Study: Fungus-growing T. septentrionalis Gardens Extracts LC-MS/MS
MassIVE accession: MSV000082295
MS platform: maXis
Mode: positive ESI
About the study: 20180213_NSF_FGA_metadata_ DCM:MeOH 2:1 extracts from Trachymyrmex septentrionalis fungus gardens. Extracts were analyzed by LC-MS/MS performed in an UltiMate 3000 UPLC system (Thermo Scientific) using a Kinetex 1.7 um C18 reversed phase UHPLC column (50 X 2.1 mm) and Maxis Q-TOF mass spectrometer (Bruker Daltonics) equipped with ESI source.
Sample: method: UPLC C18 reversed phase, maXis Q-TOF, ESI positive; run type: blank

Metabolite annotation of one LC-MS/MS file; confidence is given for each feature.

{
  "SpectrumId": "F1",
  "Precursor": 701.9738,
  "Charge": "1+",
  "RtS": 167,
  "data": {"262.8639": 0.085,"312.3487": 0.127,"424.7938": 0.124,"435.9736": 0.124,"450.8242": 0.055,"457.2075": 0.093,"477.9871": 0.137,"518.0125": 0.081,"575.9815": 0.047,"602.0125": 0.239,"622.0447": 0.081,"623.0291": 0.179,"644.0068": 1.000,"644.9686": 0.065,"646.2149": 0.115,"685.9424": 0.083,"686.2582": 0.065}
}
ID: Best formula C20H23BrFNO18 as [M+K]+; not identified further.
Peaks: m/z 685.9424 C19H19BrFKNO18+ (CH4 lost) | m/z 644.9686 C18H23BrKO18+ (C2FN lost) | m/z 644.0068 C20H23BrNO18+ (FK lost) | m/z 622.0447 C20H22FKNO18+ (HBr lost)

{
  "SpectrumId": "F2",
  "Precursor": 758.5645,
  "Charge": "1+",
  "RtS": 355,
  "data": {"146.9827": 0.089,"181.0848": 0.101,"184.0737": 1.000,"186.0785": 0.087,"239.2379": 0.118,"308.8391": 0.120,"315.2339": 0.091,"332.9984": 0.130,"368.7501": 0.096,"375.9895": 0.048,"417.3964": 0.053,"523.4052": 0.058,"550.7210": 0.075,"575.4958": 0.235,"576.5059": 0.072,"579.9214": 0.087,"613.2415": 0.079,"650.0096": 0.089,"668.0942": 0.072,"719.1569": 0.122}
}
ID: Ion C42H81NO8P+, likely [M+H]+ of C42H80NO8P; structure open. (p = 0.95).
Peaks: m/z 315.2339 C21H31O2+ | m/z 239.2379 C16H31O+ | m/z 184.0737 C5H15NO4P+ | m/z 181.0848 C10H13O3+

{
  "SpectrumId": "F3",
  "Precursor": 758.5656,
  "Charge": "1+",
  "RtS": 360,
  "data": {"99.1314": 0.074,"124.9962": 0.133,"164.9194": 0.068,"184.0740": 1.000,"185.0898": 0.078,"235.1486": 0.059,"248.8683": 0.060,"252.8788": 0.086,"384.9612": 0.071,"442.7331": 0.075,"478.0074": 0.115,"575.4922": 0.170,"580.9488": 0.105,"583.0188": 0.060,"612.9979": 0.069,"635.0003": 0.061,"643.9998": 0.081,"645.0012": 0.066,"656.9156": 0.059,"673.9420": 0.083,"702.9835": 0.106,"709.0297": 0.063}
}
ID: Level 3: PC 34:2 | C42H80NO8P | [M+H]+. Sum composition; the individual chains are not resolved.
Peaks: m/z 235.1486 C18H19+ | m/z 184.0740 C5H15NO4P+

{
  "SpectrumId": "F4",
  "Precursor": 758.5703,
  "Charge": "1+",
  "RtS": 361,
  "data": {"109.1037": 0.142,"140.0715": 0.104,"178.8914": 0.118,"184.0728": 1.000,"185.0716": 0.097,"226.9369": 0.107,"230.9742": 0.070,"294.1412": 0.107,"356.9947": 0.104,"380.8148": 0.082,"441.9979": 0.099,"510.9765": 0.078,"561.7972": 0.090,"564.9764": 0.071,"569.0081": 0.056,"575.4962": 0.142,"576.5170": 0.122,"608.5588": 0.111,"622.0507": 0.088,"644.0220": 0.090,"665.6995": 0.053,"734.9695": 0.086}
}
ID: Lipid: PC 34:2 (C42H80NO8P, [M+H]+).
Peaks: m/z 608.5588 C38H74NO4+ | m/z 184.0728 C5H15NO4P+ | m/z 140.0715 C7H10NO2+

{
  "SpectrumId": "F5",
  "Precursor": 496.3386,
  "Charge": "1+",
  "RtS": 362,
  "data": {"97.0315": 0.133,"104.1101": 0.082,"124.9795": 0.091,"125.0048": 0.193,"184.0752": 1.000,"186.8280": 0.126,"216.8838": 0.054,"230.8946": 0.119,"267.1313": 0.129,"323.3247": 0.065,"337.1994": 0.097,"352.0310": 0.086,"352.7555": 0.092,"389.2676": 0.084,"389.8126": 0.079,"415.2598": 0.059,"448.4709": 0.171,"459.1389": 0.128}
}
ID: The ion is C24H51NO7P+. Likely class: Glycerophospholipids. (p = 0.99).
Peaks: m/z 415.2598 C22H40O5P+ (C2H11NO2 lost) | m/z 184.0752 C12H10NO+

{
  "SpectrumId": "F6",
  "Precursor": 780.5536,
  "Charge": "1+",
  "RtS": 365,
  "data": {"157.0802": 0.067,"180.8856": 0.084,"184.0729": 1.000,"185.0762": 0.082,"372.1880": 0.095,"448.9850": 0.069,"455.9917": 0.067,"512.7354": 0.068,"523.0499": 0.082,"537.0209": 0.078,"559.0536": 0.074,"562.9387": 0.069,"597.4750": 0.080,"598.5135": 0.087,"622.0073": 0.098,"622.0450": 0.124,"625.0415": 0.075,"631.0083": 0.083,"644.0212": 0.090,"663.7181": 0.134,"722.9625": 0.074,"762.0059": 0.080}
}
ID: Lipid: PC 36:5 (C44H78NO8P, [M+H]+). Only the total of carbons and double bonds is known.
Peaks: m/z 184.0729 C5H15NO4P+

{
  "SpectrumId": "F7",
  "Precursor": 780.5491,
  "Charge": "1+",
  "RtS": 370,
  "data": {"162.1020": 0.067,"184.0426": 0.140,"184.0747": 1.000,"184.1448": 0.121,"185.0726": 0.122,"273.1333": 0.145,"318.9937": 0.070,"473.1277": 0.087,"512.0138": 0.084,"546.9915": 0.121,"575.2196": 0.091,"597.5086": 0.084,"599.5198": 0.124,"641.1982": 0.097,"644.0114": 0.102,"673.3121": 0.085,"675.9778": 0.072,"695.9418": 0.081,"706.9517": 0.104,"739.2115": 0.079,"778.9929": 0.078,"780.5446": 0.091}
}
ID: Lipid: PC 36:5 (C44H78NO8P, [M+H]+).

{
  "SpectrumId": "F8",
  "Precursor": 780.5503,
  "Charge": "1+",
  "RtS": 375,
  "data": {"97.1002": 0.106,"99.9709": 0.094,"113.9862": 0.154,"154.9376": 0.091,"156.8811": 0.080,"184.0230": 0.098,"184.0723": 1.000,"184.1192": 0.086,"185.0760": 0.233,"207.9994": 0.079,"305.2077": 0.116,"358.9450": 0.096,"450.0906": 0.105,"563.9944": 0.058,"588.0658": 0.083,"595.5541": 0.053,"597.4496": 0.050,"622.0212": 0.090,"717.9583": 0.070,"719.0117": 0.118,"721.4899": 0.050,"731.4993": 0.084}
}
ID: Lipid: PC 36:5 (C44H78NO8P, [M+H]+).
Peaks: m/z 731.4993 C43H72O7P+ (CH7NO lost) | m/z 207.9994 C5H7NO6P+ | m/z 184.0723 C5H15NO4P+ | m/z 184.0230 C7H6NO5+ | m/z 154.9376 CO7P+ | m/z 97.1002 C7H13+
